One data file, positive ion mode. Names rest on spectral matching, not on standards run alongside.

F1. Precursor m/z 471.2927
471.2920 999 C21H39N6O6+ (precursor)
70.0652 686 C4H8N+
244.1289 518 C10H18N3O4+
147.0764 308 C5H11N2O3+
129.1022 265 C6H13N2O+
84.0808 211 C5H10N+
130.0499 144 C5H8NO3+
227.1022 65 C10H15N2O4+
84.0444 35 C4H6NO+
101.0709 20
72.0809 19
215.1392 18
101.1074 17
115.0864 16
198.1233 14
239.1493 13
83.0604 11
210.1585 11
Result: Composition C21H39N6O6+; not identified further. Class: Carboxylic acids and derivatives. Elutes at 64 s.

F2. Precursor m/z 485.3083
485.3079 999 C22H41N6O6+ (precursor)
86.0964 784 C5H12N+
70.0652 404 C4H8N+
244.1653 229 C11H22N3O3+
84.0808 164 C5H10N+
147.1129 149 C6H15N2O2+
129.1023 136 C6H13N2O+
131.1179 111 C6H15N2O+
130.0863 77 C6H12NO2+
226.1544 71 C11H20N3O2+
84.0444 44 C4H6NO+
101.1071 34 C5H13N2+
166.0863 30
69.0699 30
355.1967 26
242.1497 25
208.0962 25
209.1293 19
Result: Likely formula C22H40N6O6 ([M+H]+, ion C22H41N6O6+). Class: Polypeptides. Elutes at 64 s.
Candidates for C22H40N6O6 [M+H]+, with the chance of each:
  CCC(C)C(N)C(=O)NC(CCC(N)=O)C(=O)N1CCCC1C(=O)NC(CCCCN)C(=O)O (in silico) 17%
  CC(C)CC(N)C(=O)NC(CCC(N)=O)C(=O)N1CCCC1C(=O)NC(CCCCN)C(=O)O (in silico) 3%
  other 80%

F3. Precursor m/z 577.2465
577.2459 999 C22H37N6O12+ (precursor)
72.0808 811 C4H10N+
217.0817 251 C8H13N2O5+
84.0444 156 C4H6NO+
171.0764 147 C7H11N2O3+
74.0600 139 C3H8NO+
227.0663 121 C9H11N2O5+
129.0658 113 C5H9N2O2+
133.0607 108 C4H9N2O3+
189.0871 104 C7H13N2O4+
244.0927 84 C9H14N3O5+
445.1921 79 C18H29N4O9+
102.0549 71 C4H8NO2+
187.1076 62 C8H15N2O3+
262.1033 50 C9H16N3O6+
55.0546 44 C4H7+
201.1236 44 C9H17N2O3+
229.1184 44 C10H17N2O4+
Result: Likely formula C22H36N6O12 ([M+H]+, ion C22H37N6O12+). Class: Carboxylic acids and derivatives. Elutes at 65 s.
Candidates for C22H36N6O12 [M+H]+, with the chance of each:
  CC(C)C(NC(=O)C(CC(=O)O)NC(=O)C(N)C(C)O)C(=O)NC(CCC(=O)O)C(=O)NC(CC(N)=O)C(=O)O (in silico) 10%
  other 90%

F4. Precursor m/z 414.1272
316.1501 999 C13H22N3O6+ (loss of H3PO4)
141.1022 721 C7H13N2O+
72.0808 356 C4H10N+
159.1128 345 C7H15N2O2+
414.1270 232 C13H25N3O10P+ (precursor)
148.0603 223 C5H10NO4+
70.0287 150 C3H4NO+
84.0443 132 C4H6NO+
102.0549 121 C4H8NO2+
169.0970 116 C8H13N2O2+
130.0498 102 C5H8NO3+
187.1076 97 C8H15N2O3+
70.0651 97 C4H8N+
112.0756 87 C6H10NO+
113.1075 82 C6H13N2+
267.0729 78
96.0806 69 C6H10N+
60.0446 52 C2H6NO+
Result: Likely formula C13H24N3O10P ([M+H]+, ion C13H25N3O10P+). Elutes at 65 s.
Candidates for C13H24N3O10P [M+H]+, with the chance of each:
  CC(C)C(NC(=O)C(N)COP(=O)(O)O)C(=O)NC(CCC(=O)O)C(=O)O (in silico) 21%
  other 79%

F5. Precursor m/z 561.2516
70.0652 999 C4H8N+
561.2508 907 C22H37N6O11+ (precursor)
217.1183 525 C9H17N2O4+
141.0659 128 C6H9N2O2+
198.0873 124 C8H12N3O3+
102.0549 98 C4H8NO2+
84.0444 74 C4H6NO+
159.0773 64 C6H11N2O3+
187.0712 58 C7H11N2O4+
131.0812 54 C5H11N2O2+
130.0499 46 C5H8NO3+
170.0441 44 C7H8NO4+
60.0446 34
153.0656 32
113.0706 28
120.0656 26
145.0607 23
199.1083 21
Result: Composition C22H37N6O11+; not identified further. Elutes at 66 s.

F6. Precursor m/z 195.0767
125.0710 999 C6H9N2O+ (loss of C3H2O2)
195.0764 457 C9H11N2O3+ (precursor)
153.0659 190 C7H9N2O2+ (loss of C2H2O)
70.0652 139 C4H8N+
167.1177 38
98.0601 21
171.0766 12
Result: Composition C9H11N2O3+; not identified further. Elutes at 67 s.

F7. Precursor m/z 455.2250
110.0713 999 C5H8N3+
455.2245 933 C19H31N6O7+ (precursor)
156.0768 792 C6H10N3O2+
86.0964 599 C5H12N+
84.0444 73 C4H6NO+
437.2123 73
70.0652 64 C4H8N+
69.0699 59 C5H9+
95.0603 55 C5H7N2+
169.0608 51 C7H9N2O3+
187.0715 41 C7H11N2O4+
83.0605 34
102.0552 32
141.0659 29
326.1823 20
159.0766 20
93.0447 19
143.1180 19
Result: Likely formula C19H30N6O7 ([M+H]+, ion C19H31N6O7+). Class: Polypeptides. Elutes at 68 s.
Candidates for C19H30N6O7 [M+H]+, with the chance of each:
  CCC(C)C(NC(=O)CNC(=O)C(N)CCC(=O)O)C(=O)NC(Cc1cnc[nH]1)C(=O)O (in silico) 12%
  CC(C)CC(NC(=O)CNC(=O)C(N)CCC(=O)O)C(=O)NC(Cc1cnc[nH]1)C(=O)O (in silico) 4%
  other 84%

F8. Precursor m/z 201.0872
84.0444 999 C4H6NO+
86.0964 800 C5H12N+
90.0550 704 C3H8NO2+
201.0870 608 C8H13N2O4+ (precursor)
84.0808 467 C5H10N+
155.0814 353 C7H11N2O2+ (loss of CH2O2)
173.1286 334
72.0808 227 C4H10N+
60.0446 201 C2H6NO+
156.1023 100
69.0700 98 C5H9+
128.1068 94
56.0497 75 C3H6N+
155.1623 72
87.0553 63 C3H7N2O+
102.0551 62 C4H8NO2+ (loss of C4H5NO2)
88.0393 57 C3H6NO2+
141.1025 54
Result: Composition C8H13N2O4+; not identified further. Class: Carboxylic acids and derivatives. Elutes at 68 s.

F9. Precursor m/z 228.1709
211.1441 999 C11H19N2O2+ (loss of NH3)
228.1706 781 C11H22N3O2+ (precursor)
127.0866 342 C6H11N2O+
84.0444 323 C4H6NO+
84.0808 268 C5H10N+
86.0964 244 C5H12N+
70.0652 233 C4H8N+
72.0808 220 C4H10N+
183.1494 181 C10H19N2O+ (loss of CH3NO)
110.0713 170 C5H8N3+
156.0769 169 C6H10N3O2+ (loss of C5H12)
99.0917 163 C5H11N2+
112.0758 100 C6H10NO+
138.1279 83 C9H16N+ (loss of C2H6N2O2)
210.0953 75
129.1024 61 C6H13N2O+ (loss of C5H9NO)
85.0396 51 C3H5N2O+
82.0651 49 C5H8N+
Result: Likely formula C11H21N3O2 ([M+H]+, ion C11H22N3O2+). Elutes at 69 s.
Candidates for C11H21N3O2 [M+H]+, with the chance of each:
  3-(4-aminobutyl)-6-propan-2-ylpiperazine-2,5-dione, CC(C)C1NC(=O)C(CCCCN)NC1=O (in silico) 18%
  other 82%

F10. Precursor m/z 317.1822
86.0964 999 C5H12N+
157.1336 471 C8H17N2O+
133.0608 383 C4H9N2O3+
84.0808 283 C5H10N+
185.1284 245 C9H17N2O2+
70.0652 219 C4H8N+
317.1862 142
147.0763 121 C5H11N2O3+
129.1022 111 C6H13N2O+
72.0808 107 C4H10N+
71.0685 85
84.0444 62 C4H6NO+
130.0500 53 C5H8NO3+
87.0553 47 C3H7N2O+
216.1427 46
143.1181 34
117.1021 27
69.0699 26
Result: Likely formula C13H24N4O5 ([M+H]+, ion C13H25N4O5+). Elutes at 69 s.
Candidates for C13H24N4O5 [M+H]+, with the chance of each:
  Gly-Ile-Gln, CCC(C)C(NC(=O)CN)C(=O)NC(CCC(N)=O)C(=O)O 9%
  Gly-Leu-Gln, CC(C)CC(NC(=O)CN)C(=O)NC(CCC(N)=O)C(=O)O 5%
  Leu-Ala-Asn, CC(C)CC(N)C(=O)NC(C)C(=O)NC(CC(N)=O)C(=O)O 4%
  other 82%

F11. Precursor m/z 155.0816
155.0815 999 C7H11N2O2+ (precursor)
70.0652 319 C4H8N+ (loss of C3H3NO2)
127.0866 179 C6H11N2O+ (loss of CO)
82.0651 115 C5H8N+ (loss of C2H3NO2)
99.0916 54 C5H11N2+ (loss of C2O2)
72.9372 39
84.0808 36 C5H10N+ (loss of C2HNO2)
131.9742 29
113.9636 28
98.0602 17 C5H8NO+ (loss of C2H3NO)
137.0706 16 C7H9N2O+ (loss of H2O)
85.0397 14 C3H5N2O+ (loss of C4H6O)
90.9478 11
110.0601 9
81.0698 8
109.0762 7
109.0648 6
58.0289 6
Result: Composition C7H11N2O2+; not identified further. Class: Carboxylic acids and derivatives. Elutes at 71 s.

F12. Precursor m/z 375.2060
129.1022 999 C6H13N2O+
84.0808 475 C5H10N+
375.2064 360 C16H31N4O4S+ (precursor)
86.0964 288 C5H12N+
260.1424 261 C11H22N3O2S+
147.0764 137 C5H11N2O3+
116.0706 101 C5H10NO2+
84.0444 96 C4H6NO+
104.0528 92 C4H10NS+
130.0499 86 C5H8NO3+
56.0497 78 C3H6N+
133.0608 75 C4H9N2O3+
70.0651 63 C4H8N+
61.0109 40
215.1212 39
201.1228 34
228.1348 33
357.1753 27
Result: Likely formula C16H30N4O4S ([M+H]+, ion C16H31N4O4S+). Class: Carboxylic acids and derivatives. Elutes at 73 s.
Candidates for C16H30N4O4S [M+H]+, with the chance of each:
  Met-Lys-Pro, CSCCC(N)C(=O)NC(CCCCN)C(=O)N1CCCC1C(=O)O 47%
  Lys-Met-Pro, CSCCC(NC(=O)C(N)CCCCN)C(=O)N1CCCC1C(=O)O 4%
  other 49%

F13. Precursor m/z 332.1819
72.0808 999 C4H10N+
86.0964 641 C5H12N+
199.1442 379 C10H19N2O2+
171.1492 275 C9H19N2O+
243.1335 171 C11H19N2O4+ (loss of C3H7NO2)
332.1800 133 C14H26N3O6+ (precursor)
84.0444 115 C4H6NO+
215.1390 104 C10H19N2O3+
90.0549 86 C3H8NO2+
157.1337 82 C8H17N2O+
102.0549 75 C4H8NO2+
201.0875 65 C8H13N2O4+
84.0808 61 C5H10N+
55.0544 59 C4H7+
185.1286 56 C9H17N2O2+
148.0600 53 C5H10NO4+
233.1129 53 C9H17N2O5+ (loss of C5H9NO)
70.0650 48 C4H8N+
Result: Likely formula C14H25N3O6 ([M+H]+, ion C14H26N3O6+). Elutes at 75 s.
Candidates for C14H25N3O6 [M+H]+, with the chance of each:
  Val-Val-Asp, CC(C)C(N)C(=O)NC(C(=O)NC(CC(=O)O)C(=O)O)C(C)C 16%
  other 84%

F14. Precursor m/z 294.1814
84.0808 999 C5H10N+
294.1814 298 C15H24N3O3+ (precursor)
120.0808 278 C8H10N+
276.1439 269
129.1022 177 C6H13N2O+
230.1385 120
258.1334 101
147.0764 101 C5H11N2O3+
130.0499 86 C5H8NO3+
86.0964 77 C5H12N+
88.0393 57 C3H6NO2+
277.1544 55 C15H21N2O3+ (loss of NH3)
147.1128 50 C6H15N2O2+
84.0444 39
101.1073 38
132.1020 36
212.1283 31
248.1492 24
Result: Composition C15H24N3O3+; not identified further. Class: Carboxylic acids and derivatives. Elutes at 76 s.

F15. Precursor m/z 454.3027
70.0652 999 C4H8N+
454.3020 903 C22H40N5O5+ (precursor)
86.0964 238 C5H12N+
244.1653 218 C11H22N3O3+
341.2177 194 C16H29N4O4+
183.1492 129 C10H19N2O+
98.0601 125 C5H8NO+
147.1129 96 C6H15N2O2+
129.1023 90 C6H13N2O+
84.0809 80 C5H10N+
126.0551 68 C6H8NO2+
211.1442 57 C11H19N2O2+
226.1547 50 C11H20N3O2+
130.0862 41 C6H12NO2+
110.0713 26
101.1076 23
195.1125 19
167.1178 15
Result: Likely formula C22H39N5O5 ([M+H]+, ion C22H40N5O5+). Elutes at 76 s.
Candidates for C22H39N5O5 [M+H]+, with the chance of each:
  CCC(C)C(N)C(=O)N1CCCC1C(=O)N1CCCC1C(=O)NC(CCCCN)C(=O)O (in silico) 20%
  other 80%

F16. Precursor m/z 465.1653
127.0866 999 C6H11N2O+
56.0498 567 C3H6N+
465.1618 429 C17H29N4O9S+ (precursor)
263.0855 338
245.0765 305 C9H13N2O6+
134.0448 290 C4H8NO4+
84.0444 285 C4H6NO+
175.0901 282 C7H15N2OS+
104.0529 206 C4H10NS+
332.1271 203 C13H22N3O5S+
82.0650 202 C5H8N+
74.0599 139 C3H8NO+
70.0651 120 C4H8N+
72.0807 114 C4H10N+
203.0849 107
350.1378 90 C13H24N3O6S+
61.0108 89 C2H5S+
227.0659 89 C9H11N2O5+
Result: Likely formula C17H28N4O9S ([M+H]+, ion C17H29N4O9S+). Elutes at 77 s.
Candidates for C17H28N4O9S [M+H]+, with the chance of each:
  CSCCC(NC(=O)C(C)N)C(=O)NC(CCC(=O)O)C(=O)NC(CC(=O)O)C(=O)O (in silico) 17%
  other 83%

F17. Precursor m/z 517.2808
517.2801 999 C22H41N6O6S+ (precursor)
70.0652 550 C4H8N+
127.0866 387 C6H11N2O+
244.1655 252 C11H22N3O3+
175.0900 212 C7H15N2OS+
84.0808 202 C5H10N+
129.1023 169 C6H13N2O+
147.1128 156 C6H15N2O2+
203.0849 144
130.0863 111 C6H12NO2+
226.1553 66 C11H20N3O2+
82.0651 49 C5H8N+
141.1026 38 C7H13N2O+
104.0528 37 C4H10NS+
101.1074 36 C5H13N2+
169.0972 35 C8H13N2O2+
315.2023 30 C14H27N4O4+
56.0497 26 C3H6N+
Result: Likely formula C22H40N6O6S ([M+H]+, ion C22H41N6O6S+). Class: Polypeptides. Elutes at 77 s.
Candidates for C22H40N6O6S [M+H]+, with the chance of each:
  CSCCC(NC(=O)C(C)N)C(=O)NC(C)C(=O)N1CCCC1C(=O)NC(CCCCN)C(=O)O (in silico) 16%
  other 84%

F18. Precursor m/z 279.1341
70.0652 999 C4H8N+
279.1336 253 C14H19N2O4+ (precursor)
136.0757 138 C8H10NO+
116.0707 111 C5H10NO2+
149.0234 34
91.0544 23
119.0492 21
150.0584 21
84.0444 20
104.0529 18
84.0809 15
133.0318 12
56.0497 12
Result: Likely formula C14H18N2O4 ([M+H]+, ion C14H19N2O4+). Class: Carboxylic acids and derivatives. Elutes at 78 s.
Candidates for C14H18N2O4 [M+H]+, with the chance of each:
  tyrosyl-proline, NC(Cc1ccc(O)cc1)C(=O)N1CCCC1C(=O)O 30%
  prolyltyrosine, O=C(O)C(Cc1ccc(O)cc1)NC(=O)C1CCCN1 12%
  other 58%

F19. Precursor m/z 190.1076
144.1020 999 C7H14NO2+ (loss of CH2O2)
87.0998 274
88.0393 214 C3H6NO2+
86.0965 211 C5H12N+
120.0657 145 C4H10NO3+ (loss of C4H6O)
98.0965 124 C6H12N+ (loss of C2H4O4)
74.0601 122 C3H8NO+
102.0550 96 C4H8NO2+ (loss of C4H8O2)
103.0543 92
107.0492 61 C7H7O+ (loss of CH9NO3)
102.0914 57 C5H12NO+ (loss of C3H4O3)
85.0649 57 C5H9O+
71.0492 52 C4H7O+
131.0493 52
84.0808 41 C5H10N+
56.0498 36
79.0542 30
60.0446 27
Result: Composition C8H16NO4+; not identified further. Class: Carboxylic acids and derivatives. Elutes at 78 s.

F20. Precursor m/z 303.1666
201.1234 999 C9H17N2O3+
86.0964 921 C5H12N+
229.1182 404 C10H17N2O4+ (loss of C2H6N2O)
133.0608 360 C4H9N2O3+
143.1180 260 C7H15N2O+
156.1019 195 C8H14NO2+
88.0393 152 C3H6NO2+
141.1023 102 C7H13N2O+
171.1128 90 C8H15N2O2+
69.0700 66 C5H9+
87.0555 60 C3H7N2O+
286.1402 55 C12H20N3O5+ (loss of NH3)
303.1678 46 C12H23N4O5+ (precursor)
183.1132 42 C9H15N2O2+
84.0808 41 C5H10N+
96.0805 38
129.1022 32
75.0553 31
Result: Likely formula C12H22N4O5 ([M+H]+, ion C12H23N4O5+). Elutes at 80 s.

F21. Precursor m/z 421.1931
86.0964 999 C5H12N+
316.1500 265 C13H22N3O6+
421.1917 135 C16H29N4O9+ (precursor)
219.1337 114 C9H19N2O4+
157.0607 77 C6H9N2O3+
60.0446 67 C2H6NO+
115.0502 59 C4H7N2O2+
203.0661 56 C7H11N2O5+
69.0700 56 C5H9+
175.0712 52 C6H11N2O4+
288.1551 37
201.1230 33
87.0553 24
403.1805 21
131.0817 17
70.0289 10
Result: Likely formula C16H28N4O9 ([M+H]+, ion C16H29N4O9+). Class: Polypeptides. Elutes at 80 s.
Candidates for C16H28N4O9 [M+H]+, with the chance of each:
  CCC(C)C(NC(=O)C(CO)NC(=O)C(N)CC(=O)O)C(=O)NC(CO)C(=O)O (in silico) 6%
  CCC(C)C(NC(=O)C(CC(=O)O)NC(=O)C(N)CO)C(=O)NC(CO)C(=O)O (in silico) 4%
  other 90%

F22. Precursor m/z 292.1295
136.0757 999 C8H10NO+
275.1024 678 C14H15N2O4+ (loss of NH3)
107.0492 498 C7H7O+
84.0444 337 C4H6NO+
247.1076 303 C13H15N2O3+ (loss of CH3NO)
202.0862 79 C12H12NO2+ (loss of C2H6N2O2)
292.1291 76 C14H18N3O4+ (precursor)
119.0491 57 C8H7O+
91.0543 51 C7H7+
153.0656 41 C7H9N2O2+
70.0652 38
86.0966 27
125.0710 27
72.0807 24
56.0498 22
84.0809 21
129.1022 15
247.0814 14
Result: Composition C14H18N3O4+; not identified further. Elutes at 82 s.
Candidates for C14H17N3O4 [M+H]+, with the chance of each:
  NC(=O)CCC1NC(=O)C(Cc2ccc(O)cc2)NC1=O (in silico) 12%
  other 88%

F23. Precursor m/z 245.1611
181.0971 999 C9H13N2O2+ (loss of CH8N2O)
125.0710 299 C6H9N2O+
245.1608 229 C10H21N4O3+ (precursor)
70.0652 212 C4H8N+
158.0925 68 C6H12N3O2+ (loss of C4H9NO)
153.1023 55 C8H13N2O+ (loss of C2H8N2O2)
116.0706 51 C5H10NO2+
175.1192 45 C6H15N4O2+ (loss of C4H6O)
186.1124 42 C9H16NO3+ (loss of CH5N3)
228.1342 39
153.0658 35
227.0844 32
115.0867 32
112.0868 29
84.0444 28
71.0492 24
60.0559 24
72.0809 21
Result: Likely formula C10H20N4O3 ([M+H]+, ion C10H21N4O3+). Class: Carboxylic acids and derivatives. Elutes at 83 s.

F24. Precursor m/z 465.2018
465.2015 999 C18H33N4O8S+ (precursor)
56.0498 911 C3H6N+
74.0600 219 C3H8NO+
263.1063 208 C10H19N2O4S+
84.0808 204 C5H10N+
181.0973 204 C9H13N2O2+
199.1079 194 C9H15N2O3+
70.0652 192 C4H8N+
350.1378 180 C13H24N3O6S+
130.0864 113 C6H12NO2+
171.0764 90 C7H11N2O3+
125.0711 89 C6H9N2O+
185.0920 88 C8H13N2O3+
120.0478 80 C4H10NOS+
116.0707 74 C5H10NO2+
148.0424 45 C5H10NO2S+
447.1898 45 C18H31N4O7S+ (loss of H2O)
401.2017 40
Result: Likely formula C18H32N4O8S ([M+H]+, ion C18H33N4O8S+). Class: Polypeptides. Elutes at 85 s.
Candidates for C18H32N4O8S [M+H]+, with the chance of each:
  CC(O)C(N)C(=O)NC(C(=O)NC(CCS(C)=O)C(=O)N1CCCC1C(=O)O)C(C)O (in silico) 13%
  other 87%

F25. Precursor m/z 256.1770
256.1767 999 C11H22N5O2+ (precursor)
197.1285 696 C10H17N2O2+ (loss of CH5N3)
169.1335 261 C9H17N2O+ (loss of C2H5N3O)
98.0600 148 C5H8NO+
152.1069 95 C9H14NO+
239.1502 86 C11H19N4O2+ (loss of NH3)
70.0650 78 C4H8N+
72.0808 67 C4H10N+
124.1120 52 C8H14N+
127.0866 48 C6H11N2O+
86.0965 37 C5H12N+
84.0807 34 C5H10N+
99.0917 31 C5H11N2+
60.0558 27
110.0712 26
120.0810 20
71.0492 18
84.0441 15
Result: Likely formula C11H21N5O2 ([M+H]+, ion C11H22N5O2+). Class: Carboxylic acids and derivatives. Elutes at 86 s.
Candidates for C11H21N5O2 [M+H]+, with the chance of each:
  CC(C)C1NC(=O)C(CCCNC(=N)N)NC1=O (in silico) 18%
  other 82%

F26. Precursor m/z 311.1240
182.0812 999 C9H12NO3+
136.0757 979 C8H10NO+ tyrosine immonium
165.0547 825 C9H9O3+
84.0444 657 C4H6NO+
311.1238 491 C14H19N2O6+ (precursor)
123.0441 440 C7H7O2+
119.0491 259 C8H7O+
147.0440 207 C9H7O2+
202.0862 144 C12H12NO2+
130.0499 135 C5H8NO3+
91.0543 100 C7H7+ benzyl/tropylium
294.0966 97 C14H16NO6+ (loss of NH3)
248.0914 66 C13H14NO4+ (loss of CH5NO2)
95.0490 41 C6H7O+
247.1082 37
120.0806 33
293.1177 29
56.0496 25
Result: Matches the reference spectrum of Glutamyltyrosine. Formula C14H18N2O6, ion [M+H]+, structure C(c1ccc(O)cc1)C(NC(=O)CCC(N)C(=O)O)C(=O)O. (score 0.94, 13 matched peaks). Elutes at 98 s.

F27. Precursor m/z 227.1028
70.0652 999 C4H8N+
209.0919 510 C10H13N2O3+ (loss of H2O)
181.0971 419 C9H13N2O2+ (loss of CH2O2)
84.0444 296 C4H6NO+
110.0713 119
227.1016 101 C10H15N2O4+ (precursor)
86.0964 71 C5H12N+
125.0708 42 C6H9N2O+
116.0706 38
84.0809 14
147.1126 12
98.0600 12
171.1129 11
Result: Composition C10H15N2O4+; not identified further. Class: Carboxylic acids and derivatives. Elutes at 101 s.

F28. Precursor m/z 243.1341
86.0964 999 C5H12N+
84.0444 790 C4H6NO+
132.1020 487 C6H14NO2+
197.1285 483 C10H17N2O2+ (loss of CH2O2)
243.1337 176 C11H19N2O4+ (precursor)
129.0659 84 C5H9N2O2+
84.0807 46 C5H10N+
69.0699 43 C5H9+
70.0651 40 C4H8N+
141.0658 37
56.0498 30
226.1631 28
225.1233 28
121.0650 20
129.1025 14
110.0713 10
Result: Composition C11H19N2O4+; not identified further. Class: Carboxylic acids and derivatives. Elutes at 106 s.

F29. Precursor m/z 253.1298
110.0713 999 C5H8N3+
236.1221 713
111.0747 697
195.1128 236 C10H15N2O2+ (loss of CH2N2O)
70.0651 188 C4H8N+
111.0681 115
157.0809 86
84.0444 82 C4H6NO+
116.0706 76 C5H10NO2+
156.0769 76 C6H10N3O2+ (loss of C5H7NO)
127.0865 72 C6H11N2O+
155.0812 61 C7H11N2O2+ (loss of C4H6N2O)
117.0742 55
83.0603 44 C4H7N2+
93.0446 40
139.0702 36
194.1286 35
167.1179 33
Result: Likely formula C11H16N4O3 ([M+H]+, ion C11H17N4O3+). Class: Carboxylic acids and derivatives. Elutes at 111 s.
Candidates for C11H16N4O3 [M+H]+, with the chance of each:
  Pro-His, O=C(O)C(Cc1cnc[nH]1)NC(=O)C1CCCN1 52%
  Histidylproline, NC(Cc1c[nH]cn1)C(=O)N1CCCC1C(=O)O 12%
  other 36%

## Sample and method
Sample origin: Pseudomonas aeruginosa
Mass spectrometer: Q Exactive
Study design: Eight clinical Pseudomonas aeruginosa isolates from cystic fibrosis patients were cultured in LB and extracted with three solvent methods to profile specialized metabolites such as quinolones, rhamnolipids, phenazines and pyochelins. Extraction solvent effects on metabolite diversity were compared.
This injection: health: cystic fibrosis clinical isolate; strain: isolate VVP10; medium: Lysogeny Broth (LB); extract: methanol; material: culture
Dataset: P aeruginosa specialized metabolome
Accession: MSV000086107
